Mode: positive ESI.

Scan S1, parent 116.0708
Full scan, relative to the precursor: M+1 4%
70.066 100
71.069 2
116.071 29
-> Ion formula C5H10NO2+; adduct and structure open. Likely class: Carboxylic acids and derivatives. Possibly formed in the source. Retention 515 s. Energy setting: 35.
Peaks:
  116.071 precursor
  70.066 C4H8N+ (loss of CH2O2)

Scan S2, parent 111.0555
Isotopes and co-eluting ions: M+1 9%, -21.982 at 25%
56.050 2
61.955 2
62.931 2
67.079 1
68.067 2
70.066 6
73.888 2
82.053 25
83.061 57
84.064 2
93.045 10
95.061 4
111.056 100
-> C5H7N2O+; most likely C5H6N2O as [M+H]+. No structure assigned. Likely class: Azoles. Retention 514 s. Energy setting: 35.
Structure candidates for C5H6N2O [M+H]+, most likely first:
  Imidazole-4-acetaldehyde, O=CCc1c[nH]cn1: 50%
  something else: 50%
Peaks:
  111.056 precursor
  93.045 C5H5N2+ (loss of H2O)
  83.061 C4H7N2+ (loss of CO)
  56.050 C3H6N+ (loss of C2HNO)

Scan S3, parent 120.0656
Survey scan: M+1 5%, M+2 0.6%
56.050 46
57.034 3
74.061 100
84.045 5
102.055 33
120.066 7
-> Ion formula C4H10NO3+; adduct and structure open. Likely class: Carboxylic acids and derivatives. Retention 512 s. Energy setting: 35.
Peaks:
  120.066 precursor
  102.055 C4H8NO2+ (loss of H2O)
  84.045 C4H6NO+ (loss of 2 H2O)
  74.061 C3H8NO+ (loss of CH2O2)
  56.050 C3H6N+ (loss of CH2O2 + H2O)

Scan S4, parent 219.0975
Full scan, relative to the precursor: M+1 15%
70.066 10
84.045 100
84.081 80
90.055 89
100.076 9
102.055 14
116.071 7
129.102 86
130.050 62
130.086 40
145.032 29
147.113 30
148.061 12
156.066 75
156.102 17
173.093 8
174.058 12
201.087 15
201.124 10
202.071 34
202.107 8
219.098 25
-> C8H15N2O5+; most likely C8H14N2O5 as [M+H]+. No structure assigned. Likely class: Carboxylic acids and derivatives. Retention 517 s. Energy setting: 35.
Structure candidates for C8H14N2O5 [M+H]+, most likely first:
  CC(NC(=O)CCC(N)C(=O)O)C(=O)O: 11%
  something else: 89%
Peaks:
  219.098 precursor
  202.071 C8H12NO5+ (loss of NH3)
  201.087 C8H13N2O4+ (loss of H2O)
  173.093 C7H13N2O3+ (loss of CH2O2)
  156.066 C7H10NO3+ (loss of CH5NO2)
  148.061 C5H10NO4+ (loss of C3H5NO)
  147.113 C6H15N2O2+ (loss of C2O3)
  130.086 C6H12NO2+ (loss of C2H3NO3)
  130.050 C5H8NO3+ (loss of C3H7NO2)
  129.102 C6H13N2O+ (loss of C2H2O4)
  116.071 C5H10NO2+
  102.055 C4H8NO2+
  100.076 C5H10NO+
  90.055 C3H8NO2+
  84.081 C5H10N+
  84.045 C4H6NO+
  70.066 C4H8N+

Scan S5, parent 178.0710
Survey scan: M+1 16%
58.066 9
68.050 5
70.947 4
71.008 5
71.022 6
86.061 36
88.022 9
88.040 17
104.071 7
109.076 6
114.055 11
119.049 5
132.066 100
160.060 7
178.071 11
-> C6H12NO5+; most likely C6H11NO5 as [M+H]+. No structure assigned. Likely class: Carboxylic acids and derivatives. Retention 512 s. Energy setting: 35.
Structure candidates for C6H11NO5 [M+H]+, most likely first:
  2-(carboxymethylamino)-3-hydroxybutanoic acid, CC(O)C(NCC(=O)O)C(=O)O: 35%
  CNC(CC(O)C(=O)O)C(=O)O (in silico): 6%
  something else: 59%
Peaks:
  178.071 precursor
  160.060 C6H10NO4+ (loss of H2O)
  132.066 C5H10NO3+ (loss of CH2O2)
  114.055 C5H8NO2+ (loss of CH2O2 + H2O)
  104.071 C4H10NO2+ (loss of C2H2O3)
  88.040 C3H6NO2+ (loss of C3H6O3)
  86.061 C4H8NO+ (loss of C2H4O4)
  68.050 C4H6N+
  58.066 C3H8N+

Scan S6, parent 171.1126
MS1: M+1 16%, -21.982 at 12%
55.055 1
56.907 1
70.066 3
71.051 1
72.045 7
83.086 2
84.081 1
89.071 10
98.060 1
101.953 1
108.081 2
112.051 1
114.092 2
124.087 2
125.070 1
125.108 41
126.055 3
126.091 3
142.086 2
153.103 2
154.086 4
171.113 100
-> Ion formula C8H15N2O2+; adduct and structure open. Retention 515 s. Energy setting: 35.
Peaks:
  171.113 precursor
  154.086 C8H12NO2+ (loss of NH3)
  153.103 C8H13N2O+ (loss of H2O)
  142.086 C7H12NO2+ (loss of CH3N)
  126.091 C7H12NO+ (loss of CH3NO)
  126.055 C6H8NO2+ (loss of C2H7N)
  125.108 C7H13N2+ (loss of CH2O2)
  114.092 C6H12NO+ (loss of C2H3NO)
  108.081 C7H10N+ (loss of CH5NO2)
  89.071 C3H9N2O+ (loss of C5H6O)
  72.045 C3H6NO+ (loss of C5H9NO)
  70.066 C4H8N+

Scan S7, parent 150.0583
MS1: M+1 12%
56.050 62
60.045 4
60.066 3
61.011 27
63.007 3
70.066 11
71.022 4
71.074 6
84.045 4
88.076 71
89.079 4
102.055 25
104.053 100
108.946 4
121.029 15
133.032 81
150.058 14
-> C5H11NO2S, [M+H]+: Methionine or an isomer (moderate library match). CSCCC(N)C(=O)O. (Carboxylic acids and derivatives). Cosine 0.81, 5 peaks. Retention 514 s. Energy setting: 35.
Peaks:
  150.058 precursor
  133.032 C5H9O2S+ (loss of NH3)
  104.053 C4H10NS+ (loss of CH2O2)
  102.055 C4H8NO2+ (loss of CH4S)
  61.011 C2H5S+ (loss of C3H7NO2)
  56.050 C3H6N+ (loss of C2H6O2S)

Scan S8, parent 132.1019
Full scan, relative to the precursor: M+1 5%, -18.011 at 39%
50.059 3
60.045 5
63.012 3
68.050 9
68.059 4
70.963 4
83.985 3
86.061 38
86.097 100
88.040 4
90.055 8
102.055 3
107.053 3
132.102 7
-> C6H14NO2+; most likely C6H13NO2 as [M+H]+. No structure assigned. Likely class: Carboxylic acids and derivatives. Retention 517 s. Energy setting: 35.
Structure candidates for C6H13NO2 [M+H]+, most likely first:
  Leucine, CC(C)CC(N)C(=O)O: 13%
  Isoleucine, CCC(C)C(N)C(=O)O: 6%
  something else: 81%
Peaks:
  132.102 precursor
  90.055 C3H8NO2+ (loss of C3H6)
  86.097 C5H12N+ (loss of CH2O2)
  86.061 C4H8NO+ (loss of C2H6O)
  68.050 C4H6N+ (loss of C2H8O2)
  60.045 C2H6NO+ (loss of C4H8O)

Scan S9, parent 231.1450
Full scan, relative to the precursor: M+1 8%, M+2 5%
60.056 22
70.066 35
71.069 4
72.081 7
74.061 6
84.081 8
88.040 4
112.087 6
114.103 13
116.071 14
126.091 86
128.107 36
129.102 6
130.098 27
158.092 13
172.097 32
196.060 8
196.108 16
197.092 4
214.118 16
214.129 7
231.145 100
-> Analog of Octopine (CC(NC(CCCN=C(N)N)C(=O)O)C(=O)O); mass difference -15.9949, -O. Formula C9H18N4O3, [M+H]+. The link is tentative. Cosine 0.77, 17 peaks. Retention 517 s. Energy setting: 35.
Peaks:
  231.145 precursor
  214.118 C9H16N3O3+ (loss of NH3)
  172.097 C8H14NO3+ (loss of CH5N3)
  158.092 C6H12N3O2+ (loss of C3H7NO)
  130.098 C5H12N3O+
  128.107 C7H14NO+
  126.091 C7H12NO+
  116.071 C5H10NO2+
  114.103 C5H12N3+
  112.087 C5H10N3+
  72.081 C4H10N+
  70.066 C4H8N+

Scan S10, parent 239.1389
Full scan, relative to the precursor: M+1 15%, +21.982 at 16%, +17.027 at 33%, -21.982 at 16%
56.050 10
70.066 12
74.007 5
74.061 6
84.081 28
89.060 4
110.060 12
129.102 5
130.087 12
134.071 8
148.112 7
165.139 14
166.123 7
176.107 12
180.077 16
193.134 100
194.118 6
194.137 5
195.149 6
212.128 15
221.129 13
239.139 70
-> Ion formula C12H19N2O3+; adduct and structure open. Likely class: Carboxylic acids and derivatives. Retention 512 s. Energy setting: 35.
Peaks:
  239.139 precursor
  221.129 C12H17N2O2+ (loss of H2O)
  212.128 C11H18NO3+ (loss of HCN)
  195.149 C11H19N2O+ (loss of CO2)
  194.118 C11H16NO2+ (loss of CH3NO)
  193.134 C11H17N2O+ (loss of CH2O2)
  176.107 C11H14NO+ (loss of CH5NO2)
  166.123 C10H16NO+ (loss of C2H3NO2)
  165.139 C10H17N2+ (loss of C2H2O3)
  148.112 C10H14N+ (loss of C2H5NO3)
  130.087 C6H12NO2+
  129.102 C6H13N2O+
  110.060 C6H8NO+
  84.081 C5H10N+
  74.061 C3H8NO+
  70.066 C4H8N+
  56.050 C3H6N+

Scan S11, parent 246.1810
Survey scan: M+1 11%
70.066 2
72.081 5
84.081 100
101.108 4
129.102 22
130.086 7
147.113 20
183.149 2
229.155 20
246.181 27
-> C11H24N3O3+; most likely C11H23N3O3 as [M+H]+. No structure assigned. Likely class: Carboxylic acids and derivatives. Retention 511 s. Energy setting: 35.
Structure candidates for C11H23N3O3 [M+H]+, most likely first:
  Lysylvaline, CC(C)C(NC(=O)C(N)CCCCN)C(=O)O: 30%
  Valyllysine, CC(C)C(N)C(=O)NC(CCCCN)C(=O)O: 5%
  something else: 65%
Peaks:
  246.181 precursor
  229.155 C11H21N2O3+ (loss of NH3)
  147.113 C6H15N2O2+ (loss of C5H9NO)
  130.086 C6H12NO2+
  129.102 C6H13N2O+
  101.108 C5H13N2+
  84.081 C5H10N+
  72.081 C4H10N+

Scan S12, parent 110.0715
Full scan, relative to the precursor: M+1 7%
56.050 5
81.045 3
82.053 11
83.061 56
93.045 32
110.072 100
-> Ion formula C5H8N3+; adduct and structure open. Possibly formed in the source. Retention 519 s. Energy setting: 35.
Peaks:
  110.072 precursor
  93.045 C5H5N2+ (loss of NH3)
  83.061 C4H7N2+ (loss of HCN)
  81.045 C4H5N2+ (loss of CH3N)
  56.050 C3H6N+ (loss of C2H2N2)

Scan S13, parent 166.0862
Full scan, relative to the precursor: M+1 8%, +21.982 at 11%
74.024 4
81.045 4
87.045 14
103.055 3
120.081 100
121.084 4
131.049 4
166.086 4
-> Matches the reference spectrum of Phenylalanine. Formula C9H11NO2, ion [M+H]+, structure NC(Cc1ccccc1)C(=O)O. (Organic acids and derivatives / Carboxylic acids and derivatives). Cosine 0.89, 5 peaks. Retention 515 s. Energy setting: 35.
Peaks:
  166.086 precursor
  131.049 C9H7O+ (loss of H2O + NH3)
  120.081 C8H10N+ (loss of CH2O2)
  103.055 C8H7+ (loss of CH5NO2)

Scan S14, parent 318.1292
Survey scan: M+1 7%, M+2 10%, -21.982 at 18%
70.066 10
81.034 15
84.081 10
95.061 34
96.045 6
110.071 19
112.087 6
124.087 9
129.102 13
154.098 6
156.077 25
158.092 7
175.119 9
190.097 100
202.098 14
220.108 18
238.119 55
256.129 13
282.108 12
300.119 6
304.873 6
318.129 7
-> C12H20N3O7+; most likely C12H19N3O7 as [M+H]+. No structure assigned. Likely class: Carboxylic acids and derivatives. Retention 512 s. Energy setting: 35.
Structure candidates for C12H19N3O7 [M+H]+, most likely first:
  <small>D</small>-Fructose-<small>L</small>-histidine, O=C(O)C(Cc1cnc[nH]1)NCC(=O)C(O)C(O)C(O)CO: 20%
  N-(1-Deoxy-1-fructosyl)histidine, O=C(O)C(Cc1c[nH]cn1)NCC1(O)OC(CO)C(O)C1O: 12%
  O=C(O)C(Cc1cnc[nH]1)NCC1(O)OCC(O)C(O)C1O: 5%
  something else: 63%
Peaks:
  318.129 precursor
  300.119 C12H18N3O6+ (loss of H2O)
  256.129 C11H18N3O4+ (loss of CH2O3)
  238.119 C11H16N3O3+ (loss of CH4O4)
  220.108 C11H14N3O2+ (loss of CH6O5)
  202.098 C11H12N3O+
  190.097 C10H12N3O+
  158.092 C6H12N3O2+
  156.077 C6H10N3O2+
  154.098 C7H12N3O+
  129.102 C6H13N2O+
  124.087 C6H10N3+
  112.087 C5H10N3+
  110.071 C5H8N3+
  96.045 C5H6NO+
  95.061 C5H7N2+
  84.081 C5H10N+
  81.034 C5H5O+
  70.066 C4H8N+

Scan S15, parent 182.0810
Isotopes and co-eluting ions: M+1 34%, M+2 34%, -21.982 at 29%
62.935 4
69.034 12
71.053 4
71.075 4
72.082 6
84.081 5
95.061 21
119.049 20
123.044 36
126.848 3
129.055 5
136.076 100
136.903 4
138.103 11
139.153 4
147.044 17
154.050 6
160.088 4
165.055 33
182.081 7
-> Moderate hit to Tyrosine, NC(Cc1ccc(O)cc1)C(=O)O; C9H11NO3 as [M+H]+. The formula is firmer than the structure. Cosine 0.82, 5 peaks. Retention 517 s. Energy setting: 35.
Peaks:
  182.081 precursor
  165.055 C9H9O3+ (loss of NH3)
  147.044 C9H7O2+ (loss of H2O + NH3)
  136.076 C8H10NO+ (loss of CH2O2)
  123.044 C7H7O2+ (loss of C2H5NO)
  119.049 C8H7O+ (loss of CH5NO2)

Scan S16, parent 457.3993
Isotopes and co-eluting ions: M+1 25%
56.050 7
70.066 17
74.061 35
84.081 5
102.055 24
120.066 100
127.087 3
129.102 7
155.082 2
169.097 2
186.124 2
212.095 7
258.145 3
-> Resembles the [M+H]+ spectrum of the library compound (CCCCCCCCCCCCCCCCCCCCCCC(=O)NC(C(=O)O)C(C)O, m/z 456.4047); the precursor differs by +N -CH. Likely C26H52N2O4, observed as [M+H]+. The link is tentative. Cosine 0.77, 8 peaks. Retention 512 s. Energy setting: 35.
Peaks:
  120.066 C4H10NO3+
  102.055 C4H8NO2+
  84.081 C5H10N+
  74.061 C3H8NO+
  70.066 C4H8N+
  56.050 C3H6N+

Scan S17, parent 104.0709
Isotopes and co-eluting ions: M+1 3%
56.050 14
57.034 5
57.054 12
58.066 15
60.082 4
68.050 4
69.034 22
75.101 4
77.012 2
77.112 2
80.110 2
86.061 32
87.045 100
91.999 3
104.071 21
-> Ion formula C4H10NO2+; adduct and structure open. Retention 513 s. Energy setting: 35.
Peaks:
  104.071 precursor
  87.045 C4H7O2+ (loss of NH3)
  86.061 C4H8NO+ (loss of H2O)
  69.034 C4H5O+ (loss of H2O + NH3)
  68.050 C4H6N+ (loss of 2 H2O)
  60.082 C3H10N+ (loss of CO2)
  58.066 C3H8N+ (loss of CH2O2)
  57.034 C3H5O+ (loss of CH5NO)
  56.050 C3H6N+ (loss of CH4O2)

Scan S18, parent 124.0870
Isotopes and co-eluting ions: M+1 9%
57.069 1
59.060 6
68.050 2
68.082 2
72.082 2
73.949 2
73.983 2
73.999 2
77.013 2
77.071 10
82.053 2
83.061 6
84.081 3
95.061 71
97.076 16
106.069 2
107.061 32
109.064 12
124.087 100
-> Ion formula C6H10N3+; adduct and structure open. Possibly formed in the source. Retention 518 s. Energy setting: 35.
Peaks:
  124.087 precursor
  109.064 C5H7N3+•
  107.061 C6H7N2+ (loss of NH3)
  97.076 C5H9N2+ (loss of HCN)
  95.061 C5H7N2+ (loss of CH3N)
  83.061 C4H7N2+ (loss of C2H3N)
  59.060 C2H7N2+ (loss of C4H3N)

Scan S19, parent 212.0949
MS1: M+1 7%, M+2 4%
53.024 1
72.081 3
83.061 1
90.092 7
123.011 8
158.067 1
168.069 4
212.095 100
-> Ion formula C7H18NO4S+; adduct and structure open. Retention 514 s. Energy setting: 35.
Structure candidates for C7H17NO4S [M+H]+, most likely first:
  C[N+](C)(CCO)CCCS(=O)(=O)[O-]: 30%
  something else: 70%
Peaks:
  212.095 precursor
  168.069 C5H14NO3S+ (loss of C2H4O)
  123.011 C3H7O3S+ (loss of C4H11NO)
  90.092 C4H12NO+
  72.081 C4H10N+

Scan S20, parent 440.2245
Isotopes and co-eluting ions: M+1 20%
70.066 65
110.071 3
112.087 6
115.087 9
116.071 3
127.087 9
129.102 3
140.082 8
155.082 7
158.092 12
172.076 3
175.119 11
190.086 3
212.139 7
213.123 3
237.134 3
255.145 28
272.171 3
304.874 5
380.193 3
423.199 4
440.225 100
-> C18H30N7O6+; most likely C18H29N7O6 as [M+H]+. No structure assigned. Likely class: Polypeptides. Retention 518 s. Energy setting: 35.
Structure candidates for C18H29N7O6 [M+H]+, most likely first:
  N=C(N)NCCCC(NC(=O)C1CCCN1C(=O)CNC(=O)C1CCC(=O)N1)C(=O)O (in silico): 11%
  something else: 89%
Peaks:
  440.225 precursor
  423.199 C18H27N6O6+ (loss of NH3)
  380.193 C17H26N5O5+ (loss of CH4N2O)
  272.171 C11H22N5O3+
  255.145 C11H19N4O3+
  213.123 C10H17N2O3+
  212.139 C10H18N3O2+
  190.086 C11H12NO2+
  175.119 C6H15N4O2+
  172.076 C11H10NO+
  158.092 C6H12N3O2+
  155.082 C7H11N2O2+
  140.082 C6H10N3O+
  129.102 C6H13N2O+
  127.087 C6H11N2O+
  116.071 C5H10NO2+
  115.087 C5H11N2O+
  112.087 C5H10N3+
  110.071 C5H8N3+
  70.066 C4H8N+

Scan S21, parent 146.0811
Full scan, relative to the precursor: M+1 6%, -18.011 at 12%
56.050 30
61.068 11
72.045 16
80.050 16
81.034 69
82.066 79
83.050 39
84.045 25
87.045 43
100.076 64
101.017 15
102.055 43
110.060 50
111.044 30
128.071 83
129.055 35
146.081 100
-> Ion formula C6H12NO3+; adduct and structure open. Retention 516 s. Energy setting: 35.
Peaks:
  146.081 precursor
  129.055 C6H9O3+ (loss of NH3)
  128.071 C6H10NO2+ (loss of H2O)
  111.044 C6H7O2+ (loss of H2O + NH3)
  110.060 C6H8NO+ (loss of 2 H2O)
  102.055 C4H8NO2+ (loss of C2H4O)
  100.076 C5H10NO+ (loss of CH2O2)
  87.045 C4H7O2+ (loss of C2H5NO)
  84.045 C4H6NO+ (loss of C2H6O2)
  83.050 C5H7O+ (loss of CH5NO2)
  82.066 C5H8N+ (loss of CH2O2 + H2O)
  81.034 C5H5O+ (loss of CH7NO2)
  80.050 C5H6N+ (loss of CH6O3)
  72.045 C3H6NO+ (loss of C3H6O2)
  56.050 C3H6N+ (loss of C3H6O3)

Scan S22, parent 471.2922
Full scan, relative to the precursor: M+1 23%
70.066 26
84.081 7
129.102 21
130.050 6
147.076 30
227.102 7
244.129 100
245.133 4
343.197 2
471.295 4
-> Ion formula C21H39N6O6+; adduct and structure open. Likely class: Carboxylic acids and derivatives. Retention 513 s. Energy setting: 35.
Peaks:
  471.295 precursor
  244.129 C10H18N3O4+
  227.102 C10H15N2O4+
  147.076 C5H11N2O3+
  130.050 C5H8NO3+
  129.102 C6H13N2O+
  84.081 C5H10N+
  70.066 C4H8N+

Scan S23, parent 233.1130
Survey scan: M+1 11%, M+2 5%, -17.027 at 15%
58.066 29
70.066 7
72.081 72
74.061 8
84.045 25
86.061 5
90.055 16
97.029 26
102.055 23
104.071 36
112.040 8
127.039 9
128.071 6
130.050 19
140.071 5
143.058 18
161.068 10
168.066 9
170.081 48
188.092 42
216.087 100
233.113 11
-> Ion formula C9H17N2O5+; adduct and structure open. Likely class: Carboxylic acids and derivatives. Retention 513 s. Energy setting: 35.
Peaks:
  233.113 precursor
  216.087 C9H14NO5+ (loss of NH3)
  188.092 C8H14NO4+ (loss of CH3NO)
  170.081 C8H12NO3+ (loss of CH5NO2)
  168.066 C8H10NO3+ (loss of CH7NO2)
  140.071 C7H10NO2+ (loss of C2H7NO3)
  130.050 C5H8NO3+
  128.071 C6H10NO2+
  127.039 C6H7O3+
  112.040 C5H6NO2+
  104.071 C4H10NO2+
  102.055 C4H8NO2+
  97.029 C5H5O2+
  90.055 C3H8NO2+
  86.061 C4H8NO+
  84.045 C4H6NO+
  74.061 C3H8NO+
  72.081 C4H10N+
  70.066 C4H8N+
  58.066 C3H8N+

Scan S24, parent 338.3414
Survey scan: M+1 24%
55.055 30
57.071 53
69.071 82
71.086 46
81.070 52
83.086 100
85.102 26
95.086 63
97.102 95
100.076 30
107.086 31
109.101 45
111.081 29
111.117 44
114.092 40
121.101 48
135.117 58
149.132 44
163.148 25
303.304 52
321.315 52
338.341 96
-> Ion formula C22H44NO+; adduct and structure open. Likely class: Fatty Acyls. Retention 512 s. Energy setting: 35.
Peaks:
  338.341 precursor
  321.315 C22H41O+ (loss of NH3)
  303.304 C22H39+ (loss of H2O + NH3)
  163.148 C12H19+
  149.132 C11H17+
  135.117 C10H15+
  121.101 C9H13+
  114.092 C6H12NO+
  111.117 C8H15+
  111.081 C7H11O+
  109.101 C8H13+
  107.086 C8H11+
  100.076 C5H10NO+
  97.102 C7H13+
  95.086 C7H11+
  85.102 C6H13+
  83.086 C6H11+
  81.070 C6H9+
  71.086 C5H11+
  69.071 C5H9+
  57.071 C4H9+
  55.055 C4H7+

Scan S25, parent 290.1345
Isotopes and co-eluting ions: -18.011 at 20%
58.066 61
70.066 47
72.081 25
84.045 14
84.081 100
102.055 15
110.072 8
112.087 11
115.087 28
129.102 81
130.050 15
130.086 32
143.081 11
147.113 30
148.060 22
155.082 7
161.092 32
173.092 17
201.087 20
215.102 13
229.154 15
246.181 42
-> C11H20N3O6+; most likely C11H19N3O6 as [M+H]+. No structure assigned. Retention 519 s. Energy setting: 35.
Structure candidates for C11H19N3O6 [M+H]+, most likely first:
  Ala-Ala-Glu, CC(N)C(=O)NC(C)C(=O)NC(CCC(=O)O)C(=O)O: 15%
  something else: 85%
Peaks:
  215.102 C9H15N2O4+ (loss of C2H5NO2)
  201.087 C8H13N2O4+ (loss of C3H7NO2)
  173.092 C7H13N2O3+
  161.092 C6H13N2O3+
  155.082 C7H11N2O2+
  148.060 C5H10NO4+
  147.113 C6H15N2O2+
  143.081 C6H11N2O2+
  130.086 C6H12NO2+
  130.050 C5H8NO3+
  129.102 C6H13N2O+
  115.087 C5H11N2O+
  112.087 C5H10N3+
  110.072 C5H8N3+
  102.055 C4H8NO2+
  84.081 C5H10N+
  84.045 C4H6NO+
  72.081 C4H10N+
  70.066 C4H8N+
  58.066 C3H8N+

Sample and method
Species: Bacteroides fragilis
Acquired on: Thermo Q-Exactive HF
Study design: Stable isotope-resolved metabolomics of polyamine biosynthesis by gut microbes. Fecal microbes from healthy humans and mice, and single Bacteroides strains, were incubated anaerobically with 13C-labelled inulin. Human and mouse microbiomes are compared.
Run details: time: 24 h; treatment: 13C-labelled inulin tracer; method: HILIC-HRMS; strain: ATCC 25285; material: microbial cells
Study: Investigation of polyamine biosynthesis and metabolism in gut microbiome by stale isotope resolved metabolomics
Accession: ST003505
